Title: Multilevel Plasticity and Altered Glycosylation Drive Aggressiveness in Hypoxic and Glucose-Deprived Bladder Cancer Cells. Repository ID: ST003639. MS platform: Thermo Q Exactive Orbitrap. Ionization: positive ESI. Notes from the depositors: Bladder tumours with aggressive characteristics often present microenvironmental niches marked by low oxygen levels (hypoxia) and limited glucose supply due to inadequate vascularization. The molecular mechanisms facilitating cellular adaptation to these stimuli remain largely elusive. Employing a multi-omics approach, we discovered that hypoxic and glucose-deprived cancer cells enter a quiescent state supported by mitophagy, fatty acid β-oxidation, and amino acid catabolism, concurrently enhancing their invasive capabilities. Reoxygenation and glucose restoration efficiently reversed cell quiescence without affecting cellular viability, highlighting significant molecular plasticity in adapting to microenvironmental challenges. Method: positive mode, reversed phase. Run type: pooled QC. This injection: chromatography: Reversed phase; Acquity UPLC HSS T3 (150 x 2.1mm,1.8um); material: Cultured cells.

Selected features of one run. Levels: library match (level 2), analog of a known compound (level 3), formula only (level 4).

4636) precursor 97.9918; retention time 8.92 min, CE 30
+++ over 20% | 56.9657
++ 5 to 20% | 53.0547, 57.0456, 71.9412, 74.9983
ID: No confident match or formula.

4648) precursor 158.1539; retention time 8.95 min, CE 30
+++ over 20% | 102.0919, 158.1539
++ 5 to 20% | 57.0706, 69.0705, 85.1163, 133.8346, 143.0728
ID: The ion is C9H20NO+.
Possible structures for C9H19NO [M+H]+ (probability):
N,N-dibutylformamide, CCCCN(C=O)CCCC, p=0.44
none of these, p=0.56
Peak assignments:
158.1539 = C9H20NO+ (precursor)
102.0919 = C5H12NO+ (C4H8 lost)
69.0705 = C5H9+ (C4H11NO lost)
57.0706 = C4H9+

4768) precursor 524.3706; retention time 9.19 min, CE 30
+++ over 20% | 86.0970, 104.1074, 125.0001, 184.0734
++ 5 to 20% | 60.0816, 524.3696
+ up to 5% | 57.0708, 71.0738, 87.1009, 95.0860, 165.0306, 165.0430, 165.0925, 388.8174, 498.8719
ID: Level 3: LPC 18:0 | C26H54NO7P | [M+H]+. Branching and the place of the chain on the backbone are not determined.
Peak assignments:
524.3696 = C26H55NO7P+ (precursor)
184.0734 = C5H15NO4P+
125.0001 = C2H6O4P+
104.1074 = C5H14NO+
86.0970 = C5H12N+
60.0816 = C3H10N+

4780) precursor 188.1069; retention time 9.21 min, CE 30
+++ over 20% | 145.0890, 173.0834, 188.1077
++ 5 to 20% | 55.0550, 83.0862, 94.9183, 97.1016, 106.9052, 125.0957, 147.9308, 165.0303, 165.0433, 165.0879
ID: The ion is C12H14NO+.
Peak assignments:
188.1077 = C12H14NO+ (precursor)
173.0834 = C11H11NO+•
145.0890 = C10H11N+•
83.0862 = C6H11+
55.0550 = C4H7+

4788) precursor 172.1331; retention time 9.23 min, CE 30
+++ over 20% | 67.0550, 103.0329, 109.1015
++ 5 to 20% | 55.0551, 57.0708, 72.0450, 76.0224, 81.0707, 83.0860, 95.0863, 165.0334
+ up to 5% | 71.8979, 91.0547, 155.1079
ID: The ion is C9H18NO2+.
Peak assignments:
155.1079 = C9H15O2+ (NH3 lost)
109.1015 = C8H13+ (CH5NO2 lost)
95.0863 = C7H11+ (C2H7NO2 lost)
91.0547 = C7H7+ (C2H11NO2 lost)
83.0860 = C6H11+ (C3H7NO2 lost)
81.0707 = C6H9+ (C3H9NO2 lost)
72.0450 = C3H6NO+
67.0550 = C5H7+
57.0708 = C4H9+
55.0551 = C4H7+

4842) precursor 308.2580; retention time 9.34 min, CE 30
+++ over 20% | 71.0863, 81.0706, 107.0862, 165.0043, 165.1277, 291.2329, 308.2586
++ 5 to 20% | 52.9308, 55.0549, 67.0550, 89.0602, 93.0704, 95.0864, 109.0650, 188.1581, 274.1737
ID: The ion is C19H34NO2+.
Peak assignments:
308.2586 = C19H34NO2+ (precursor)
291.2329 = C19H31O2+ (NH3 lost)
165.1277 = C11H17O+
109.0650 = C7H9O+
107.0862 = C8H11+
95.0864 = C7H11+
93.0704 = C7H9+
81.0706 = C6H9+
71.0863 = C5H11+
67.0550 = C5H7+
55.0549 = C4H7+

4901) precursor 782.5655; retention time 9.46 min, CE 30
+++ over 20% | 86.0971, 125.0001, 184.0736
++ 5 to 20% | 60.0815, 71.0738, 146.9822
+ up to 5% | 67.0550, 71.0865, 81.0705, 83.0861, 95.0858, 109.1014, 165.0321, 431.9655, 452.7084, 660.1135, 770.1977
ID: The ion is C42H82NNaO8P+.
Peak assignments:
146.9822 = C2H5NaO4P+
86.0971 = C5H12N+
60.0815 = C3H10N+

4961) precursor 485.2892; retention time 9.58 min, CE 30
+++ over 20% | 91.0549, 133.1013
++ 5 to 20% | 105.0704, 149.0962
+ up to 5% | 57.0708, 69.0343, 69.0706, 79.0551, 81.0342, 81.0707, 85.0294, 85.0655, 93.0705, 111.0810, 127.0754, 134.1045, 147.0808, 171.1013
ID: C29H40O6, [M+H]+: CCCc1ccc(C2OC(C(O)CO)C3OC(c4ccc(CCC)cc4)OC(CCC)C3O2)cc1 or an isomer (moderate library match).
Peak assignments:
149.0962 = C10H13O+
147.0808 = C10H11O+
133.1013 = C10H13+
111.0810 = C7H11O+
105.0704 = C8H9+
91.0549 = C7H7+

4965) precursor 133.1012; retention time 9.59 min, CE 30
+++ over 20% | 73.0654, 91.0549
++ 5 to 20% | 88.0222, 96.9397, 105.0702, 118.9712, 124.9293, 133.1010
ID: The ion is C10H13+. Possibly formed in the source.
Peak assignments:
133.1010 = C10H13+ (precursor)
105.0702 = C8H9+ (C2H4 lost)
91.0549 = C7H7+ (C3H6 lost)

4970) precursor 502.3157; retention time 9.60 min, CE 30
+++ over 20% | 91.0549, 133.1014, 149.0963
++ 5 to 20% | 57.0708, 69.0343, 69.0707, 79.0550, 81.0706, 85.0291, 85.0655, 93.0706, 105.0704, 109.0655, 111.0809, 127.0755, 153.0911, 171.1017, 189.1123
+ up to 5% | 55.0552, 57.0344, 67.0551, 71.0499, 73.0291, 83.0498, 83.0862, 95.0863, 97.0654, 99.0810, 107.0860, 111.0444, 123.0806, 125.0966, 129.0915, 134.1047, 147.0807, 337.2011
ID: C29H40O6, [M+NH4]+: CCCc1ccc(C2OC(C(O)CO)C3OC(c4ccc(CCC)cc4)OC(CCC)C3O2)cc1 or an isomer (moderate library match).
Peak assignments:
189.1123 = C9H17O4+
171.1017 = C9H15O3+
153.0911 = C9H13O2+
149.0963 = C10H13O+
147.0807 = C10H11O+
133.1014 = C10H13+
109.0655 = C7H9O+
105.0704 = C8H9+
91.0549 = C7H7+
85.0655 = C5H9O+
79.0550 = C6H7+

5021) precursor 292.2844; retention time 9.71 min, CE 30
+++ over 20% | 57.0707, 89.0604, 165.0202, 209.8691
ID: The ion is C16H38NO3+. Another ion of the same compound would help confirm this.
Peak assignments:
57.0707 = C4H9+

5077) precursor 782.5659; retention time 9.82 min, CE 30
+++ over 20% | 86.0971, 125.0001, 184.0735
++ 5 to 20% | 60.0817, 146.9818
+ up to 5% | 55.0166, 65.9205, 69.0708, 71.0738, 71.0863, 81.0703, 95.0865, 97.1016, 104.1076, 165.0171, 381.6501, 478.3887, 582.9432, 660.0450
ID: The ion is C42H82NNaO8P+.
Peak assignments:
146.9818 = C2H5NaO4P+
86.0971 = C5H12N+
60.0817 = C3H10N+

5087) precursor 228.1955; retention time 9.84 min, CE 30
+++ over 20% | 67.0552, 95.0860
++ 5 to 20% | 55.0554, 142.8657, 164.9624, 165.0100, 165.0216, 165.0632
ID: The ion is C13H26NO2+.
Peak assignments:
95.0860 = C7H11+
67.0552 = C5H7+
55.0554 = C4H7+

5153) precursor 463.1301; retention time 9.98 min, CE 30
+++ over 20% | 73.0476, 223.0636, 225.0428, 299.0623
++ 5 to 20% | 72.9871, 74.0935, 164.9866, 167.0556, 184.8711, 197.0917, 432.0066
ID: The ion is C23H22F3N2O3S+.
Peak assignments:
299.0623 = C16H13NO3S+•
197.0917 = C7H15F2N2S+
164.9866 = C5H2F3NS+•

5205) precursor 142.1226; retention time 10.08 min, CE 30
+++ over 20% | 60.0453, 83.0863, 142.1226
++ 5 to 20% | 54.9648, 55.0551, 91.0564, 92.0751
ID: Ion C8H16NO+, likely [M+H]+ of C8H15NO; structure open.
Possible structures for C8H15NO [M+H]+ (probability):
N-Cyclohexylacetamide, CC(=O)NC1CCCCC1, p=0.47
none of these, p=0.53
Peak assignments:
142.1226 = C8H16NO+ (precursor)
83.0863 = C6H11+ (C2H5NO lost)
60.0453 = C2H6NO+ (C6H10 lost)
55.0551 = C4H7+ (C4H9NO lost)

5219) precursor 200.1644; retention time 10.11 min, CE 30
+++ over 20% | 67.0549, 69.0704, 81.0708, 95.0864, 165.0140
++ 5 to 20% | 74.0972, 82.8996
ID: The ion is C11H22NO2+.
Peak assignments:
95.0864 = C7H11+
81.0708 = C6H9+
69.0704 = C5H9+
67.0549 = C5H7+

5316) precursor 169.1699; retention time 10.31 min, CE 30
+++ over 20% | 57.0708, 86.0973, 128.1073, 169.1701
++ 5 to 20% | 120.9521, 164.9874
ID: The ion is C10H21N2+.
Possible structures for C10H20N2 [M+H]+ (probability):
3-(methylamino)-2-propan-2-ylhexanenitrile, CCCC(NC)C(C#N)C(C)C, p=0.13
4-Piperidinopiperidine, C1CCN(C2CCNCC2)CC1, p=0.09
none of these, p=0.78
Peak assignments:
169.1701 = C10H21N2+ (precursor)
86.0973 = C5H12N+ (C5H9N lost)
57.0708 = C4H9+

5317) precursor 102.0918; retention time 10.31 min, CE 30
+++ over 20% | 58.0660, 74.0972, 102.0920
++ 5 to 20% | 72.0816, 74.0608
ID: The ion is C5H12NO+.
Peak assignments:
102.0920 = C5H12NO+ (precursor)
74.0972 = C4H12N+ (CO lost)
74.0608 = C3H8NO+ (C2H4 lost)
72.0816 = C4H10N+ (CH2O lost)
58.0660 = C3H8N+ (C2H4O lost)
